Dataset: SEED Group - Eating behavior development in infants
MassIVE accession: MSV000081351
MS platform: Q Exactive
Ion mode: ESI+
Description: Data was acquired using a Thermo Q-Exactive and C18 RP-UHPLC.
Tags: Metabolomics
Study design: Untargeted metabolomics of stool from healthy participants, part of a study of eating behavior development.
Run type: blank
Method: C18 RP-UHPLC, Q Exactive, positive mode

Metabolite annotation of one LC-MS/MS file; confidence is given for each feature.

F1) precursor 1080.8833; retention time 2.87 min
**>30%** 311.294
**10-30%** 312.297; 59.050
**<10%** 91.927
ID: No confident match or formula.

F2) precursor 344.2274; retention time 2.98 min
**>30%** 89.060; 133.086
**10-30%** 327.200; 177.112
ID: Best structure, with high confidence: heptaethylene glycol, OCCOCCOCCOCCOCCOCCOCCO (C14H30O8, [M+NH4]+). (p = 0.96).
Possible structures for C14H30O8 [M+NH4]+ (probability): heptaethylene glycol, OCCOCCOCCOCCOCCOCCOCCO: 96%; other: 4%

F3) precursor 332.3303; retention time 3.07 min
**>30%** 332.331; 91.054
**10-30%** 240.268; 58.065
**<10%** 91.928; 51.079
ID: Benzyl-dimethyl-tetradecylammonium, CCCCCCCCCCCCCC[N+](C)(C)Cc1ccccc1 or a close isomer (C23H42N, [M]+). (p = 0.96).
Possible structures for C23H42N [M]+ (probability): Benzyl-dimethyl-tetradecylammonium, CCCCCCCCCCCCCC[N+](C)(C)Cc1ccccc1: 96%; other: 4%

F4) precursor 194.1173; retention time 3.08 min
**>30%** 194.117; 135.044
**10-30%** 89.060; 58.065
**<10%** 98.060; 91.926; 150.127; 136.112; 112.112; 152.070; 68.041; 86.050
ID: Composition C11H16NO2+; not identified further. (p = 0.99).
Possible structures (probability): (3-carboxyphenyl)methyl-trimethylazanium, C[N+](C)(C)Cc1cccc(C(=O)O)c1 as [M]+: 22%; (4-carboxyphenyl)methyl-trimethylazanium, C[N+](C)(C)Cc1ccc(C(=O)O)cc1 as [M]+: 17%; 1,3-Benzodioxolylbutanamine, CCC(N)Cc1ccc2c(c1)OCO2 as [M+H]+: 11%; C[N+](C)(C)CC(=O)c1ccc(O)cc1 as [M]+ (in silico): 3%; other: 47%

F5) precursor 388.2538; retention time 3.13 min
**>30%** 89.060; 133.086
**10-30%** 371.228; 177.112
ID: Best structure, with high confidence: Octaethylene glycol, OCCOCCOCCOCCOCCOCCOCCOCCO (C16H34O9, [M+NH4]+). (p = 0.91).
Possible structures for C16H34O9 [M+NH4]+ (probability): Octaethylene glycol, OCCOCCOCCOCCOCCOCCOCCOCCO: 91%; other: 9%
